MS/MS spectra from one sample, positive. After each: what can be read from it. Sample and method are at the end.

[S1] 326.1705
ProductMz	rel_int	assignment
326.170	100.0	precursor
156.077	94.1	C6H10N3O2+
110.072	57.6	C5H8N3+
103.039	54.3	C4H7O3+
248.176	24.0	C14H22N3O+ (CH2O4 lost)
95.061	23.5	C5H7N2+
124.087	19.8	C6H10N3+
138.103	17.4	C7H12N3+
265.128	17.0
112.087	15.6	C5H10N3+
Call: C15H24N3O5+; most likely C15H23N3O5 as [M+H]+. No structure assigned. Class: Carboxylic acids and derivatives. Confidence 0.96. Retention time: 1.3 min.
Candidates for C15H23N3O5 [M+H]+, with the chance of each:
O=C(O)CCCCCCCC(=O)NC(Cc1cnc[nH]1)C(=O)O (in silico): 0.12
none of these: 0.88

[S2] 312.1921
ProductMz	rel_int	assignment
312.192	100.0	precursor
266.186	45.2	C14H24N3O2+ (CH2O2 lost)
110.072	28.1	C5H8N3+
151.039	15.5	C8H7O3+
156.079	12.5
221.165	10.2	C13H21N2O+ (C2H5NO3 lost)
89.060	9.9
267.191	8.5
103.039	8.3	C4H7O3+
133.088	6.3
Call: C15H26N3O4+; most likely C15H25N3O4 as [M+H]+. No structure assigned. Class: Carboxylic acids and derivatives. Confidence 0.91. Retention time: 1.4 min.
Candidates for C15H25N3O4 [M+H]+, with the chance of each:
CCCCCC1OC(O)CC1n1cnc(CC(N)C(=O)O)c1: 0.09
O=C(CCCCCCCCO)NC(Cc1cnc[nH]1)C(=O)O (in silico): 0.06
none of these: 0.85

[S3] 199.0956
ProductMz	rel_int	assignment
181.086	100.0	C10H13O3+ (H2O lost)
128.951	26.9
199.094	26.3	precursor
95.050	21.5	C6H7O+
146.961	20.1
121.065	18.5	C8H9O+ (C2H6O3 lost)
99.044	18.3	C5H7O2+
102.092	16.5
93.070	15.6	C7H9+
139.112	14.9
Call: C10H15O4+; most likely C10H14O4 as [M+H]+. No structure assigned. Confidence 0.93. Retention time: 1.4 min.

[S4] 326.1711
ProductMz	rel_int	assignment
326.171	100.0	precursor
156.077	47.1	C6H10N3O2+
103.039	41.5	C4H7O3+
110.072	29.1	C5H8N3+
95.061	15.0	C5H7N2+
265.128	14.3
124.087	10.5	C6H10N3+
112.087	9.7	C5H10N3+
138.103	9.5	C7H12N3+
103.076	8.2	C5H11O2+
Call: C15H24N3O5+; most likely C15H23N3O5 as [M+H]+. No structure assigned. Class: Carboxylic acids and derivatives. Confidence 0.97. Retention time: 1.4 min.
Candidates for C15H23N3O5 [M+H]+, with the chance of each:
O=C(O)CCCCCCCC(=O)NC(Cc1cnc[nH]1)C(=O)O (in silico): 0.12
none of these: 0.88

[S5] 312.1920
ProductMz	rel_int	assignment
312.191	100.0	precursor
266.186	44.2	C14H24N3O2+ (CH2O2 lost)
110.072	25.2	C5H8N3+
103.039	21.7	C4H7O3+
89.060	13.6
156.079	12.8
221.165	10.5	C13H21N2O+ (C2H5NO3 lost)
267.191	8.6
133.088	7.9
151.039	6.6	C8H7O3+
Call: The ion is C15H26N3O4+. Class: Carboxylic acids and derivatives. Confidence 0.96. Retention time: 1.5 min.

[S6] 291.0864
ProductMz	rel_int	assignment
139.039	100.0	C7H7O3+
123.044	52.1	C7H7O2+
165.055	20.7	C9H9O3+
147.044	17.8	C9H7O2+
230.165	12.8
95.061	11.2
188.070	10.8
207.065	10.0	C11H11O4+ (C4H4O2 lost)
140.042	9.7
291.086	7.8	precursor
Call: Neutral formula C15H14O6 ([M+H]+); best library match epicatechin, SMILES Oc1cc(O)c2c(c1)OC(c1ccc(O)c(O)c1)C(O)C2. The spectrum does not separate it from 3`,4,4`,5,7-Pentahydroxyflavan (Oc1cc(O)c2c(c1)OC(c1ccc(O)c(O)c1)CC2O). Belongs to Phenylpropanoids and polyketides / Flavonoids. Retention time: 1.5 min.

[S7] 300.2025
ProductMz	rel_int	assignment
89.060	100.0	C4H9O2+ from *CCOCCO
133.086	60.5	C6H13O3+ from *CCOCCOCCO
283.175	56.8	C12H27O7+ (NH3 lost)
177.112	19.2
284.178	12.9
90.064	5.8
86.097	5.7
134.089	4.8
239.149	4.5	C10H23O6+ from *OCCOCCOCCOCCOCCO
116.071	4.3
Call: C12H26O7, seen as [M+NH4]+; assigned to Hexaethylene glycol, OCCOCCOCCOCCOCCOCCO. Class: Organooxygen compounds. Confidence 0.92. Retention time: 1.5 min.
Candidates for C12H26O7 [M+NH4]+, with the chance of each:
Hexaethylene glycol, OCCOCCOCCOCCOCCOCCO: 0.92
none of these: 0.08

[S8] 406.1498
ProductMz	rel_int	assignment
303.086	100.0	C16H15O6+
151.039	50.7	C8H7O3+
104.071	29.1	C4H10NO2+
304.090	23.7
123.046	14.1
139.041	10.4
147.044	7.2	C9H7O2+
165.055	7.0	C9H9O3+
87.045	5.8
193.052	5.6
Call: C20H24NO8+; most likely C20H23NO8 as [M+H]+. No structure assigned. Class: Flavonoids. Confidence 0.95. Retention time: 1.5 min.
Candidates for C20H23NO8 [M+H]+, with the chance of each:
O=C(O)CCCNCc1c(O)cc(O)c2c1OC(c1ccc(O)c(O)c1)C(O)C2 (in silico): 0.20
none of these: 0.80

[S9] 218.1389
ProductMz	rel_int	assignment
183.102	100.0	C10H15O3+ (H2O + NH3 lost)
99.044	26.2	C5H7O2+
165.091	21.1	C10H13O2+ (2 H2O + NH3 lost)
184.105	14.6
155.107	13.2	C9H15O2+ (CH5NO2 lost)
127.076	7.0	C7H11O2+ (C3H9NO2 lost)
123.081	6.3	C8H11O+ (C2H9NO3 lost)
137.096	6.1	C9H13O+ (CH7NO3 lost)
194.944	5.9
141.091	4.6	C8H13O2+ (C2H7NO2 lost)
Call: C10H20NO4+; most likely C10H16O4 as [M+NH4]+. No structure assigned. Confidence 0.99. Retention time: 1.5 min.
Candidates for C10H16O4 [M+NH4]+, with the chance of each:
6,9-dioxo-decanoic acid, CC(=O)CCC(=O)CCCCC(=O)O: 0.18
none of these: 0.82

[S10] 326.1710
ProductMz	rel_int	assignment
326.171	100.0	precursor
103.039	34.4	C4H7O3+
156.077	29.8	C6H10N3O2+
110.072	21.2	C5H8N3+
95.061	12.7	C5H7N2+
112.087	10.3	C5H10N3+
265.128	9.9
283.175	8.6
103.076	7.3	C5H11O2+
89.060	6.6	C4H9O2+
Call: C15H24N3O5+; most likely C15H23N3O5 as [M+H]+. No structure assigned. Class: Carboxylic acids and derivatives. Confidence 0.97. Retention time: 1.5 min.
Candidates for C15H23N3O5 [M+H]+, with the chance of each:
O=C(O)CCCCCCCC(=O)NC(Cc1cnc[nH]1)C(=O)O (in silico): 0.12
none of these: 0.88

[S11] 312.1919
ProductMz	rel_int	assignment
312.191	100.0	precursor
266.186	43.0	C14H24N3O2+ (CH2O2 lost)
110.072	24.5	C5H8N3+
103.039	19.3	C4H7O3+
151.039	13.7	C8H7O3+
221.165	12.9	C13H21N2O+ (C2H5NO3 lost)
89.060	12.6
156.077	12.4	C6H10N3O2+
133.086	8.5
267.192	8.3
Call: The ion is C15H26N3O4+. Class: Carboxylic acids and derivatives. Confidence 0.96. Retention time: 1.6 min.

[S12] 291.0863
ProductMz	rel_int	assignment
139.039	100.0	C7H7O3+
123.044	50.4	C7H7O2+
147.044	17.0	C9H7O2+
165.055	16.9	C9H9O3+
207.065	9.4	C11H11O4+ (C4H4O2 lost)
140.042	8.8
291.086	6.3	precursor
124.047	4.4
188.070	4.3
161.060	4.2	C10H9O2+
Call: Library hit: epicatechin; C15H14O6; [M+H]+; Oc1cc(O)c2c(c1)OC(c1ccc(O)c(O)c1)C(O)C2. Ambiguous: 3`,4,4`,5,7-Pentahydroxyflavan (Oc1cc(O)c2c(c1)OC(c1ccc(O)c(O)c1)CC2O) fits too. Retention time: 1.6 min.

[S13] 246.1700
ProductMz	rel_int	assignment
132.029	100.0	C4H6NO4+
86.024	37.9	C3H4NO2+
85.029	15.3	C4H5O2+
200.128	10.2	C10H18NO3+ (C2H6O lost)
246.170	9.3	precursor
102.055	8.9	C4H8NO2+
86.097	8.7	C5H12N+
104.035	7.1	C3H6NO3+
99.081	6.0	C6H11O+
133.033	5.3
Call: The ion is C12H24NO4+. Class: Carboxylic acids and derivatives. Confidence 0.99. Retention time: 1.7 min.

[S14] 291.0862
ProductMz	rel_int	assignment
139.039	100.0	C7H7O3+
123.044	49.6	C7H7O2+
147.044	17.6	C9H7O2+
165.055	17.3	C9H9O3+
207.065	10.2	C11H11O4+ (C4H4O2 lost)
140.042	9.1
291.086	6.8	precursor
161.060	4.7	C10H9O2+
124.047	4.5
179.070	3.3	C10H11O3+
Call: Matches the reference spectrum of epicatechin. Formula C15H14O6, ion [M+H]+, structure Oc1cc(O)c2c(c1)OC(c1ccc(O)c(O)c1)C(O)C2. The spectrum does not separate it from 3`,4,4`,5,7-Pentahydroxyflavan (Oc1cc(O)c2c(c1)OC(c1ccc(O)c(O)c1)CC2O). Retention time: 1.7 min.

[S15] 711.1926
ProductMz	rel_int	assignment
127.039	100.0	C6H7O3+
139.039	69.5	C7H7O3+
163.039	44.8	C9H7O3+
123.044	42.5	C7H7O2+
247.060	42.4	C13H11O5+
291.087	39.9	C15H15O6+
409.092	32.7	C22H17O8+
287.055	29.6	C15H11O6+
289.071	29.1	C15H13O6+
271.060	27.3	C15H11O5+
Call: C35H35O16+; most likely C35H34O16 as [M+H]+. No structure assigned. Class: Flavonoids. Confidence 0.98. Retention time: 1.7 min.
Candidates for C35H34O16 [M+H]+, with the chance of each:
Oc1cc(O)c2c(c1)OC(c1ccc(O)c(O)c1)C(OC1OCC(O)C(O)C1O)C2c1c(O)cc(O)c2c1OC(c1ccc(O)c(O)c1)C(O)C2 (in silico): 0.16
Oc1cc(O)c2c(c1)OC(c1ccc(O)c(O)c1)C(O)C2c1c(OC2OCC(O)C(O)C2O)cc(O)c2c1OC(c1ccc(O)c(O)c1)C(O)C2: 0.06
none of these: 0.78

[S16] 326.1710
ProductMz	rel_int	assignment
280.165	100.0	C14H22N3O3+ (CH2O2 lost)
326.171	88.6	precursor
281.170	18.0
110.072	7.7	C5H8N3+
262.155	6.8	C14H20N3O2+ (CH2O2 + H2O lost)
265.154	6.1	C14H21N2O3+ (CH3NO2 lost)
103.039	5.3	C4H7O3+
253.154	4.3	C13H21N2O3+ (C2H3NO2 lost)
Call: C15H24N3O5+; most likely C15H23N3O5 as [M+H]+. No structure assigned. Class: Carboxylic acids and derivatives. Confidence 0.82. Retention time: 1.7 min.
Candidates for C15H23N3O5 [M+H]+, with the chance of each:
O=C(O)CCCCCCCC(=O)NC(Cc1cnc[nH]1)C(=O)O (in silico): 0.20
none of these: 0.80

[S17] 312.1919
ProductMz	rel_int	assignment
312.191	100.0	precursor
266.186	52.0	C14H24N3O2+ (CH2O2 lost)
103.039	30.6	C4H7O3+
110.072	24.8	C5H8N3+
156.077	13.6	C6H10N3O2+
221.165	13.6	C13H21N2O+ (C2H5NO3 lost)
267.191	10.1
248.175	8.1	C14H22N3O+ (CH2O2 + H2O lost)
104.043	5.8
294.185	5.5
Call: C15H26N3O4+; most likely C15H25N3O4 as [M+H]+. No structure assigned. Class: Carboxylic acids and derivatives. Confidence 0.91. Retention time: 1.7 min.
Candidates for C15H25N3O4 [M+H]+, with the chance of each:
O=C(CCCCCCCCO)NC(Cc1cnc[nH]1)C(=O)O (in silico): 0.09
CCCCCC1OC(O)CC1n1cnc(CC(N)C(=O)O)c1: 0.09
CC(O)CCCCCCC(=O)NC(Cc1cnc[nH]1)C(=O)O (in silico): 0.03
none of these: 0.79

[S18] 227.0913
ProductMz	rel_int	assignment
167.070	100.0	C9H11O3+ (C2H4O2 lost)
178.062	61.5	C10H10O3+•
209.081	52.1	C11H13O4+ (H2O lost)
227.091	27.1	precursor
195.065	23.0	C10H11O4+ (CH4O lost)
166.062	19.6	C9H10O3+•
181.086	19.2	C10H13O3+ (CH2O2 lost)
139.075	15.5	C8H11O2+ (C3H4O3 lost)
95.050	13.2	C6H7O+
168.074	13.1
Call: The ion is C11H15O5+. Confidence 1.00. Retention time: 1.8 min.

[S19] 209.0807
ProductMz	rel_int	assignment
194.057	100.0	C10H10O4+•
178.062	53.5	C10H10O3+•
99.045	45.5	C5H7O2+
209.081	36.5	precursor
179.034	19.5	C9H7O4+ (C2H6 lost)
166.062	18.8	C9H10O3+•
95.050	16.7	C6H7O+
181.086	15.9	C10H13O3+ (CO lost)
169.122	15.4
109.065	12.6	C7H9O+
Call: The ion is C11H13O4+. Confidence 0.99. Retention time: 1.8 min.

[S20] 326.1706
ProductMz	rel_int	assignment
280.165	100.0	C14H22N3O3+ (CH2O2 lost)
89.060	94.6	C4H9O2+
326.171	92.4	precursor
133.086	57.0	C6H13O3+
281.170	18.4
110.072	12.6	C5H8N3+
177.112	12.3	C8H17O4+
262.155	6.7	C14H20N3O2+ (CH2O2 + H2O lost)
265.155	6.6	C14H21N2O3+ (CH3NO2 lost)
156.077	5.9	C6H10N3O2+
Call: C15H24N3O5+; most likely C15H23N3O5 as [M+H]+. No structure assigned. Confidence 0.78. Retention time: 1.8 min.
Candidates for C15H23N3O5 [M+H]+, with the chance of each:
O=C(O)CCCCCCCC(=O)NC(Cc1cnc[nH]1)C(=O)O (in silico): 0.13
none of these: 0.87

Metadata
Species: Homo sapiens
Acquired on: Q Exactive
Preparation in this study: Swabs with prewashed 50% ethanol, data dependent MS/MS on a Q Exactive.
Material: skin or object surface swab
Extract: 50% ethanol swab
Title: MS Group 4 Person 4.1 through 4.4
